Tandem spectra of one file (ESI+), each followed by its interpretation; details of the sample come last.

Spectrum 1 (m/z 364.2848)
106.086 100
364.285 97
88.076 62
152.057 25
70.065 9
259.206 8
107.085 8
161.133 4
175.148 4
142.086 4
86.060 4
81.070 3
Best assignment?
Best ion formula, uncertain: C22H38NO3+. RT 4.6 min.
Peaks: 364.285: C22H38NO3+ precursor | 259.206: C18H27O+ (loss of C4H11NO2) | 161.133: C12H17+ | 107.085: C8H11+ | 106.086: C4H12NO2+ | 88.076: C4H10NO+ | 70.065: C4H8N+

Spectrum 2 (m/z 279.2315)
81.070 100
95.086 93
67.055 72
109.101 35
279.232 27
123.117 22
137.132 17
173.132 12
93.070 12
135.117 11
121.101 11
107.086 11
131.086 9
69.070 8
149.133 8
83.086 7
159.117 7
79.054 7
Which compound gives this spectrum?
Ion formula C18H31O2+; adduct and structure open. Likely class: Fatty Acyls. RT 4.8 min.
Peaks: 279.232: C18H31O2+ precursor | 149.133: C11H17+ (loss of C7H14O2) | 137.132: C10H17+ (loss of C8H14O2) | 135.117: C10H15+ (loss of C8H16O2) | 131.086: C10H11+ (loss of C8H20O2) | 123.117: C9H15+ (loss of C9H16O2) | 121.101: C9H13+ (loss of C9H18O2) | 109.101: C8H13+ (loss of C10H18O2) | 107.086: C8H11+ (loss of C10H20O2) | 95.086: C7H11+ (loss of C11H20O2) | 93.070: C7H9+ (loss of C11H22O2) | 83.086: C6H11+ (loss of C12H20O2) | 81.070: C6H9+ (loss of C12H22O2) | 79.054: C6H7+ | 69.070: C5H9+ | 67.055: C5H7+

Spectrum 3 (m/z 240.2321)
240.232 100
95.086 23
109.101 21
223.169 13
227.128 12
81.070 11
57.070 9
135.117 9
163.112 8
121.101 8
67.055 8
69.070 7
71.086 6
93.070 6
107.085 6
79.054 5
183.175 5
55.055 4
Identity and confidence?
Ion formula C15H30NO+; adduct and structure open. RT 4.8 min.
Peaks: 240.232: C15H30NO+ precursor | 183.175: C12H23O+ (loss of C3H7N) | 121.101: C9H13+ (loss of C6H17NO) | 109.101: C8H13+ (loss of C7H17NO) | 107.085: C8H11+ (loss of C7H19NO) | 95.086: C7H11+ (loss of C8H19NO) | 93.070: C7H9+ (loss of C8H21NO) | 81.070: C6H9+ (loss of C9H21NO) | 79.054: C6H7+ (loss of C9H23NO) | 71.086: C5H11+ (loss of C10H19NO) | 69.070: C5H9+ (loss of C10H21NO) | 67.055: C5H7+ (loss of C10H23NO) | 57.070: C4H9+ (loss of C11H21NO) | 55.055: C4H7+ (loss of C11H23NO)

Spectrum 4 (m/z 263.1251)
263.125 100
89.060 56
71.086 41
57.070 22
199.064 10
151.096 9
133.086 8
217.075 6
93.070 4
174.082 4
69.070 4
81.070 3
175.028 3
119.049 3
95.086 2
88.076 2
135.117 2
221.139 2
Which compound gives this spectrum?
Ion formula C13H20NaO4+; adduct and structure open. Another ion of the same compound would help confirm this. RT 4.9 min.
Peaks: 263.125: C13H20NaO4+ precursor | 151.096: C6H15O4+ (loss of C7H5Na) | 119.049: C8H7O+ (loss of C5H13NaO3) | 95.086: C7H11+ (loss of C6H9NaO4) | 93.070: C7H9+ (loss of C6H11NaO4) | 89.060: C4H9O2+ (loss of C9H11NaO2) | 81.070: C6H9+ (loss of C7H11NaO4) | 71.086: C5H11+ (loss of C8H9NaO4) | 69.070: C5H9+ (loss of C8H11NaO4) | 57.070: C4H9+

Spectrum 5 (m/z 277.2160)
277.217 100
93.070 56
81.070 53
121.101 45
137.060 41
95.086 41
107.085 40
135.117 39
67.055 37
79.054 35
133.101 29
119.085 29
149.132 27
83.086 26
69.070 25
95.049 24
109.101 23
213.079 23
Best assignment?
The ion is best explained as C18H29O2+. RT 5.0 min.
Peaks: 277.217: C18H29O2+ precursor | 149.132: C11H17+ (loss of C7H12O2) | 137.060: C8H9O2+ (loss of C10H20) | 135.117: C10H15+ (loss of C8H14O2) | 121.101: C9H13+ (loss of C9H16O2) | 119.085: C9H11+ (loss of C9H18O2) | 109.101: C8H13+ (loss of C10H16O2) | 107.085: C8H11+ (loss of C10H18O2) | 95.086: C7H11+ (loss of C11H18O2) | 95.049: C6H7O+ (loss of C12H22O) | 93.070: C7H9+ (loss of C11H20O2) | 83.086: C6H11+ (loss of C12H18O2) | 81.070: C6H9+ (loss of C12H20O2) | 79.054: C6H7+ (loss of C12H22O2) | 69.070: C5H9+ | 67.055: C5H7+

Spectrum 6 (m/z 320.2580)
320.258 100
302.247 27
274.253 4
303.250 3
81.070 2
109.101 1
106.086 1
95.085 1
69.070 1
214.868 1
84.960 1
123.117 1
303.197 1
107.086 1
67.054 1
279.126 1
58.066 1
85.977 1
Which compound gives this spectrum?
Ion C20H34NO2+, likely [M+H]+ of C20H33NO2; structure open. RT 5.0 min.
Peaks: 320.258: C20H34NO2+ precursor | 302.247: C20H32NO+ (loss of H2O) | 274.253: C19H32N+ (loss of CH2O2) | 123.117: C9H15+ (loss of C11H19NO2) | 109.101: C8H13+ | 106.086: C4H12NO2+ | 95.085: C7H11+ | 81.070: C6H9+ | 69.070: C5H9+

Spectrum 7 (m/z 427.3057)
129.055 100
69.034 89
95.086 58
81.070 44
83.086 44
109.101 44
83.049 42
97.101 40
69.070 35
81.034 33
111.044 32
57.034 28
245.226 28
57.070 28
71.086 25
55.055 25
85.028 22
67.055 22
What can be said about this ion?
Ion formula C24H43O6+; adduct and structure open. RT 5.3 min.
Ranked candidates: CCCCCC=CCC=CCCCCCCCC(=O)OC(CO)C1OCC(O)C1O as [M+H]+ (0.09) | CCCCCCC(O)CC=CCCCCCCCC(=O)OC(CO)C1OCC(O)C1O as [M+H-H2O]+ (0.04) | none of these (0.87)
Peaks: 245.226: C18H29+ (loss of C6H14O6) | 129.055: C6H9O3+ | 111.044: C6H7O2+ | 109.101: C8H13+ | 97.101: C7H13+ | 95.086: C7H11+ | 85.028: C4H5O2+ | 83.086: C6H11+ | 83.049: C5H7O+ | 81.070: C6H9+ | 81.034: C5H5O+ | 71.086: C5H11+ | 69.070: C5H9+ | 69.034: C4H5O+ | 67.055: C5H7+ | 57.070: C4H9+ | 57.034: C3H5O+ | 55.055: C4H7+

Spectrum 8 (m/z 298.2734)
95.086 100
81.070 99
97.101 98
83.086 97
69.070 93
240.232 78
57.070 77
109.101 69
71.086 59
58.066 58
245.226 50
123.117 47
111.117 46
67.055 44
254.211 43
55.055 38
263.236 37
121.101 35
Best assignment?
Ion formula C18H36NO2+; adduct and structure open. RT 5.3 min.
Peaks: 263.236: C18H31O+ (loss of H2O + NH3) | 254.211: C15H28NO2+ (loss of C3H8) | 245.226: C18H29+ (loss of 2 H2O + NH3) | 240.232: C15H30NO+ (loss of C3H6O) | 123.117: C9H15+ (loss of C9H21NO2) | 121.101: C9H13+ (loss of C9H23NO2) | 111.117: C8H15+ (loss of C10H21NO2) | 109.101: C8H13+ (loss of C10H23NO2) | 97.101: C7H13+ | 95.086: C7H11+ | 83.086: C6H11+ | 81.070: C6H9+ | 71.086: C5H11+ | 69.070: C5H9+ | 67.055: C5H7+ | 58.066: C3H8N+ | 57.070: C4H9+ | 55.055: C4H7+

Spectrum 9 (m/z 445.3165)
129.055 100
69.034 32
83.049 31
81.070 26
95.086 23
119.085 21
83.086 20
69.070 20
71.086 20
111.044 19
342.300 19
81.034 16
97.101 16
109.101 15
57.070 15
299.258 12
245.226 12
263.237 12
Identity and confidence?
Ion formula C24H45O7+; adduct and structure open. RT 5.3 min.
Peaks: 299.258: C18H35O3+ (loss of C6H10O4) | 263.237: C18H31O+ (loss of C6H14O6) | 129.055: C6H9O3+ | 119.085: C9H11+ | 111.044: C6H7O2+ | 109.101: C8H13+ | 97.101: C7H13+ | 95.086: C7H11+ | 83.086: C6H11+ | 83.049: C5H7O+ | 81.070: C6H9+ | 81.034: C5H5O+ | 71.086: C5H11+ | 69.070: C5H9+ | 69.034: C4H5O+ | 57.070: C4H9+

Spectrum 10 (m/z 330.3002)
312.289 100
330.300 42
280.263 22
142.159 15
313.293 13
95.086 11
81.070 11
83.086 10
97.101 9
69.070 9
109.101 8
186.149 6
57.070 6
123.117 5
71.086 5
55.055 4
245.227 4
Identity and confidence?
Ion C19H40NO3+, likely [M+H]+ of C19H39NO3; structure open. RT 5.4 min.
Ranked candidates for C19H39NO3 [M+H]+: CCCCCCCCC(N)C(O)CCCCCCCC(=O)OC (in silico) (0.06) | methyl 9-amino-10-hydroxyoctadecanoate, CCCCCCCCC(O)C(N)CCCCCCCC(=O)OC (0.06) | none of these (0.88)
Peaks: 330.300: C19H40NO3+ precursor | 312.289: C19H38NO2+ (loss of H2O) | 280.263: C18H34NO+ (loss of CH6O2) | 245.227: C18H29+ (loss of CH11NO3) | 186.149: C10H20NO2+ (loss of C9H20O) | 142.159: C9H20N+ (loss of C10H20O3) | 123.117: C9H15+ | 109.101: C8H13+ | 97.101: C7H13+ | 95.086: C7H11+ | 83.086: C6H11+ | 81.070: C6H9+ | 71.086: C5H11+ | 69.070: C5H9+ | 57.070: C4H9+ | 55.055: C4H7+

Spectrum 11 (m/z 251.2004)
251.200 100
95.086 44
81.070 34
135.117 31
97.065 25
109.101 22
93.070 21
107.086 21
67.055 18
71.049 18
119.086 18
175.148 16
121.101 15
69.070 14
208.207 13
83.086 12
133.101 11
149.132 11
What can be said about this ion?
Ion formula C16H27O2+; adduct and structure open. RT 5.4 min.
Peaks: 251.200: C16H27O2+ precursor | 175.148: C13H19+ (loss of C3H8O2) | 149.132: C11H17+ (loss of C5H10O2) | 135.117: C10H15+ (loss of C6H12O2) | 121.101: C9H13+ (loss of C7H14O2) | 119.086: C9H11+ (loss of C7H16O2) | 109.101: C8H13+ (loss of C8H14O2) | 107.086: C8H11+ (loss of C8H16O2) | 97.065: C6H9O+ (loss of C10H18O) | 95.086: C7H11+ (loss of C9H16O2) | 93.070: C7H9+ (loss of C9H18O2) | 83.086: C6H11+ (loss of C10H16O2) | 81.070: C6H9+ (loss of C10H18O2) | 71.049: C4H7O+ (loss of C12H20O) | 69.070: C5H9+ (loss of C11H18O2) | 67.055: C5H7+ (loss of C11H20O2)

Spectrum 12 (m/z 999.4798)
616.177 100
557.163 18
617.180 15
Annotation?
No confident match or formula. RT 5.5 min.

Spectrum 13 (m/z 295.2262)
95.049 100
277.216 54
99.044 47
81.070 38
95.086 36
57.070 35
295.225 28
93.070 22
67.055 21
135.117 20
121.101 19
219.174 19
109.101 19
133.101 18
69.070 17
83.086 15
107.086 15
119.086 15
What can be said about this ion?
Ion formula C18H31O3+; adduct and structure open. RT 5.5 min.
Peaks: 295.225: C18H31O3+ precursor | 277.216: C18H29O2+ (loss of H2O) | 219.174: C15H23O+ (loss of C3H8O2) | 135.117: C10H15+ (loss of C8H16O3) | 121.101: C9H13+ (loss of C9H18O3) | 119.086: C9H11+ (loss of C9H20O3) | 109.101: C8H13+ (loss of C10H18O3) | 107.086: C8H11+ (loss of C10H20O3) | 99.044: C5H7O2+ (loss of C13H24O) | 95.086: C7H11+ | 95.049: C6H7O+ | 93.070: C7H9+ | 83.086: C6H11+ | 81.070: C6H9+ | 69.070: C5H9+ | 67.055: C5H7+ | 57.070: C4H9+

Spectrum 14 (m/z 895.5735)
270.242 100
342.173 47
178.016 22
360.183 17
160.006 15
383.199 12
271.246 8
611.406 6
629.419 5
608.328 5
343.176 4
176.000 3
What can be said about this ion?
No annotation. RT 5.6 min.

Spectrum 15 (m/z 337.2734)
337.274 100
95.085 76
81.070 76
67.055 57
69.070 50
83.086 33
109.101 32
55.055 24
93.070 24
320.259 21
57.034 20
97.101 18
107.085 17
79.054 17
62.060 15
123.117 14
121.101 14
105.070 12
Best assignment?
Ion formula C21H37O3+; adduct and structure open. RT 5.7 min.
Peaks: 337.274: C21H37O3+ precursor | 123.117: C9H15+ | 121.101: C9H13+ | 109.101: C8H13+ | 107.085: C8H11+ | 105.070: C8H9+ | 97.101: C7H13+ | 95.085: C7H11+ | 93.070: C7H9+ | 83.086: C6H11+ | 81.070: C6H9+ | 79.054: C6H7+ | 69.070: C5H9+ | 67.055: C5H7+ | 57.034: C3H5O+ | 55.055: C4H7+

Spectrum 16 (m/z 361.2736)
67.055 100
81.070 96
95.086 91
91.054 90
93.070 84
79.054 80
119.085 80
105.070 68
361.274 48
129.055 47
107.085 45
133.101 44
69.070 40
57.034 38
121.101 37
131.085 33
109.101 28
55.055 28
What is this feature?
Ion formula C23H37O3+; adduct and structure open. RT 5.7 min.
Peaks: 361.274: C23H37O3+ precursor | 131.085: C10H11+ | 129.055: C6H9O3+ | 121.101: C9H13+ | 119.085: C9H11+ | 109.101: C8H13+ | 107.085: C8H11+ | 105.070: C8H9+ | 95.086: C7H11+ | 93.070: C7H9+ | 91.054: C7H7+ | 81.070: C6H9+ | 79.054: C6H7+ | 69.070: C5H9+ | 67.055: C5H7+ | 57.034: C3H5O+ | 55.055: C4H7+

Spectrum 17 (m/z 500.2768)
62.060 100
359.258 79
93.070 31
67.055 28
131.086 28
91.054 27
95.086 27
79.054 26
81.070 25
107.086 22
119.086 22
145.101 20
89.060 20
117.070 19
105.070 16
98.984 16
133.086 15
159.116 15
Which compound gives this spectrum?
[M+H]+ of LPE 20:5, C25H42NO7P (rule-based lipid annotation). RT 5.7 min.
Peaks: 359.258: C23H35O3+ (loss of C2H8NO4P) | 159.116: C12H15+ | 145.101: C11H13+ | 131.086: C10H11+ | 119.086: C9H11+ | 117.070: C9H9+ | 107.086: C8H11+ | 105.070: C8H9+ | 98.984: H4O4P+ | 95.086: C7H11+ | 93.070: C7H9+ | 91.054: C7H7+ | 81.070: C6H9+ | 79.054: C6H7+ | 67.055: C5H7+ | 62.060: C2H8NO+

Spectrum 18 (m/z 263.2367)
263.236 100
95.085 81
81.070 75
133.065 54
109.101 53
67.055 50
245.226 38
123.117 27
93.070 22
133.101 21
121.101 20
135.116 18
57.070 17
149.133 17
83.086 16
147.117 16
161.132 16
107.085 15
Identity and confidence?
Ion formula C18H31O+; adduct and structure open. Likely class: Fatty Acyls. RT 5.9 min.
Peaks: 263.236: C18H31O+ precursor | 245.226: C18H29+ (loss of H2O) | 161.132: C12H17+ (loss of C6H14O) | 149.133: C11H17+ (loss of C7H14O) | 147.117: C11H15+ (loss of C7H16O) | 135.116: C10H15+ (loss of C8H16O) | 123.117: C9H15+ (loss of C9H16O) | 121.101: C9H13+ (loss of C9H18O) | 109.101: C8H13+ (loss of C10H18O) | 107.085: C8H11+ (loss of C10H20O) | 95.085: C7H11+ (loss of C11H20O) | 93.070: C7H9+ (loss of C11H22O) | 83.086: C6H11+ (loss of C12H20O) | 81.070: C6H9+ (loss of C12H22O) | 67.055: C5H7+ (loss of C13H24O) | 57.070: C4H9+

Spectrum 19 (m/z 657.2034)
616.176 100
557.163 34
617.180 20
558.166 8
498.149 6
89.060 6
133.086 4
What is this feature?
Not annotated. RT 5.9 min.

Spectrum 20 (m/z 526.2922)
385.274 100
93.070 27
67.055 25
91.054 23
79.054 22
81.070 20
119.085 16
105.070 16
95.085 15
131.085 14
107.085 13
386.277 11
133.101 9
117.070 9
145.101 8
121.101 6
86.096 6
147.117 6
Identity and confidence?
Level 3: LPE 22:6 | C27H44NO7P | [M+H]+. RT 6.0 min.
Peaks: 385.274: C25H37O3+ (loss of C2H8NO4P) | 147.117: C11H15+ | 145.101: C11H13+ | 131.085: C10H11+ | 121.101: C9H13+ | 119.085: C9H11+ | 117.070: C9H9+ | 107.085: C8H11+ | 105.070: C8H9+ | 95.085: C7H11+ | 93.070: C7H9+ | 91.054: C7H7+ | 81.070: C6H9+ | 79.054: C6H7+ | 67.055: C5H7+

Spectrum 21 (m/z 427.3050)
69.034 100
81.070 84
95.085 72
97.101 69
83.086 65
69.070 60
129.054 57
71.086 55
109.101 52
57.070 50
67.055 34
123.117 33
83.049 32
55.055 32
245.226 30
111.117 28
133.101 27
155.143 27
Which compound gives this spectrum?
Ion formula C24H43O6+; adduct and structure open. RT 6.0 min.
Ranked candidates: CCCCCC=CCC=CCCCCCCCC(=O)OC(CO)C1OCC(O)C1O as [M+H]+ (0.09) | CCCCCCC(O)CC=CCCCCCCCC(=O)OC(CO)C1OCC(O)C1O as [M+H-H2O]+ (0.04) | none of these (0.87)
Peaks: 245.226: C18H29+ (loss of C6H14O6) | 155.143: C10H19O+ | 129.054: C6H9O3+ | 123.117: C9H15+ | 111.117: C8H15+ | 109.101: C8H13+ | 97.101: C7H13+ | 95.085: C7H11+ | 83.086: C6H11+ | 83.049: C5H7O+ | 81.070: C6H9+ | 71.086: C5H11+ | 69.070: C5H9+ | 69.034: C4H5O+ | 67.055: C5H7+ | 57.070: C4H9+ | 55.055: C4H7+

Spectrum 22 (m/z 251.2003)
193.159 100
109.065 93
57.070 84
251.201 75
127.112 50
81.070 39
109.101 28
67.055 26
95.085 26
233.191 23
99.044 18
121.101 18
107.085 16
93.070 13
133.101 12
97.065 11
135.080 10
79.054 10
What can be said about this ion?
Ion formula C16H27O2+; adduct and structure open. RT 6.0 min.
Peaks: 251.201: C16H27O2+ precursor | 233.191: C16H25O+ (loss of H2O) | 193.159: C13H21O+ (loss of C3H6O) | 135.080: C9H11O+ (loss of C7H16O) | 127.112: C8H15O+ (loss of C8H12O) | 121.101: C9H13+ (loss of C7H14O2) | 109.101: C8H13+ (loss of C8H14O2) | 109.065: C7H9O+ (loss of C9H18O) | 107.085: C8H11+ (loss of C8H16O2) | 99.044: C5H7O2+ (loss of C11H20) | 97.065: C6H9O+ (loss of C10H18O) | 95.085: C7H11+ (loss of C9H16O2) | 93.070: C7H9+ (loss of C9H18O2) | 81.070: C6H9+ (loss of C10H18O2) | 79.054: C6H7+ (loss of C10H20O2) | 67.055: C5H7+ (loss of C11H20O2) | 57.070: C4H9+ (loss of C12H18O2)

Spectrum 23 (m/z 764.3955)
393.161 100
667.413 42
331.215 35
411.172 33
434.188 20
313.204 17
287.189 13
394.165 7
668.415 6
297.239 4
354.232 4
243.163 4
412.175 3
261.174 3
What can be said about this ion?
No confident match or formula. RT 6.0 min.

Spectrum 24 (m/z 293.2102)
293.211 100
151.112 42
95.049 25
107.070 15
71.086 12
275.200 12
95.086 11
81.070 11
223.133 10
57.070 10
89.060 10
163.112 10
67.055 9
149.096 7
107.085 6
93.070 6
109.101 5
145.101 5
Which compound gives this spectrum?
Ion formula C18H29O3+; adduct and structure open. RT 6.0 min.
Peaks: 293.211: C18H29O3+ precursor | 275.200: C18H27O2+ (loss of H2O) | 223.133: C13H19O3+ (loss of C5H10) | 163.112: C11H15O+ (loss of C7H14O2) | 151.112: C10H15O+ (loss of C8H14O2) | 149.096: C10H13O+ (loss of C8H16O2) | 145.101: C11H13+ (loss of C7H16O3) | 109.101: C8H13+ (loss of C10H16O3) | 107.085: C8H11+ (loss of C10H18O3) | 107.070: C4H11O3+ (loss of C14H18) | 95.086: C7H11+ (loss of C11H18O3) | 95.049: C6H7O+ (loss of C12H22O2) | 93.070: C7H9+ | 81.070: C6H9+ | 71.086: C5H11+ | 67.055: C5H7+ | 57.070: C4H9+

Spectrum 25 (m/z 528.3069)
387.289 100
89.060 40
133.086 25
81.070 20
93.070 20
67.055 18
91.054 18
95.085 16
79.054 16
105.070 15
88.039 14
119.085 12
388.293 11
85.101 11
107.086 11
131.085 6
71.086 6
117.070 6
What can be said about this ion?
Level 3: LPE 22:5 | C27H46NO7P | [M+H]+. RT 6.1 min.
Peaks: 387.289: C25H39O3+ (loss of C2H8NO4P) | 131.085: C10H11+ | 119.085: C9H11+ | 117.070: C9H9+ | 107.086: C8H11+ | 105.070: C8H9+ | 95.085: C7H11+ | 93.070: C7H9+ | 91.054: C7H7+ | 88.039: C3H6NO2+ | 85.101: C6H13+ | 81.070: C6H9+ | 79.054: C6H7+ | 71.086: C5H11+ | 67.055: C5H7+

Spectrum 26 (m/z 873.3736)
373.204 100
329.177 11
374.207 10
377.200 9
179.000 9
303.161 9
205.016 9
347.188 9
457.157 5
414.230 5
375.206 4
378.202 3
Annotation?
No annotation. RT 6.1 min.

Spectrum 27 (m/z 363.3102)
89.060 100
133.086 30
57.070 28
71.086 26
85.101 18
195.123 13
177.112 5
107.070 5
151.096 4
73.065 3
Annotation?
C20H42O5, seen as [M+H]+. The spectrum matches 3,6,9,12-Tetraoxatetracosan-1-ol, CCCCCCCCCCCCOCCOCCOCCOCCO (MSI level 2). The spectrum does not place double bonds or branches. RT 6.2 min.
Peaks: 195.123: C8H19O5+ (loss of C12H24) | 151.096: C6H15O4+ | 107.070: C4H11O3+ | 85.101: C6H13+ | 73.065: C4H9O+ | 71.086: C5H11+ | 57.070: C4H9+

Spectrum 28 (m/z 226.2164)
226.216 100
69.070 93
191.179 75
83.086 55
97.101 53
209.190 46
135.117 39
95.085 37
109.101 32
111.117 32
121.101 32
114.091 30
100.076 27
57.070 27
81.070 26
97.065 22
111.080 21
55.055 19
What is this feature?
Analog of FA 18:1 amide; mass difference -56.0626, -C4H8. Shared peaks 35, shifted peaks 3. Ion C14H28NO+, neutral C14H27NO. Reads as C4H8 fewer (shorter chain). RT 6.3 min.
Peaks: 226.216: C14H28NO+ precursor | 209.190: C14H25O+ (loss of NH3) | 191.179: C14H23+ (loss of H2O + NH3) | 121.101: C9H13+ (loss of C5H15NO) | 114.091: C6H12NO+ (loss of C8H16) | 111.117: C8H15+ (loss of C6H13NO) | 111.080: C7H11O+ (loss of C7H17N) | 109.101: C8H13+ (loss of C6H15NO) | 100.076: C5H10NO+ (loss of C9H18) | 97.101: C7H13+ (loss of C7H15NO) | 97.065: C6H9O+ (loss of C8H19N) | 95.085: C7H11+ (loss of C7H17NO) | 83.086: C6H11+ (loss of C8H17NO) | 81.070: C6H9+ (loss of C8H19NO) | 69.070: C5H9+ (loss of C9H19NO) | 57.070: C4H9+ (loss of C10H19NO) | 55.055: C4H7+ (loss of C10H21NO)

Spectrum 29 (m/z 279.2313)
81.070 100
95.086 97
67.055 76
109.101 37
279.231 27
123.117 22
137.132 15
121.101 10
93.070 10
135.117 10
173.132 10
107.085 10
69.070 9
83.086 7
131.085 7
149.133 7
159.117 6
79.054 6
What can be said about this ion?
Ion formula C18H31O2+; adduct and structure open. Likely class: Fatty Acyls. RT 6.4 min.
Peaks: 279.231: C18H31O2+ precursor | 149.133: C11H17+ (loss of C7H14O2) | 137.132: C10H17+ (loss of C8H14O2) | 135.117: C10H15+ (loss of C8H16O2) | 131.085: C10H11+ (loss of C8H20O2) | 123.117: C9H15+ (loss of C9H16O2) | 121.101: C9H13+ (loss of C9H18O2) | 109.101: C8H13+ (loss of C10H18O2) | 107.085: C8H11+ (loss of C10H20O2) | 95.086: C7H11+ (loss of C11H20O2) | 93.070: C7H9+ (loss of C11H22O2) | 83.086: C6H11+ (loss of C12H20O2) | 81.070: C6H9+ (loss of C12H22O2) | 79.054: C6H7+ | 69.070: C5H9+ | 67.055: C5H7+

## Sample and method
Species: Mus musculus
Mass spectrometer: Q Exactive
Strain: C57BL/6N
Treatment: control (no sleep deprivation)
Extract: methanol-water (4:1)
Material: serum
Method: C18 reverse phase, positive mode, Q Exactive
Health: healthy
Study: ONR Primary - plasma
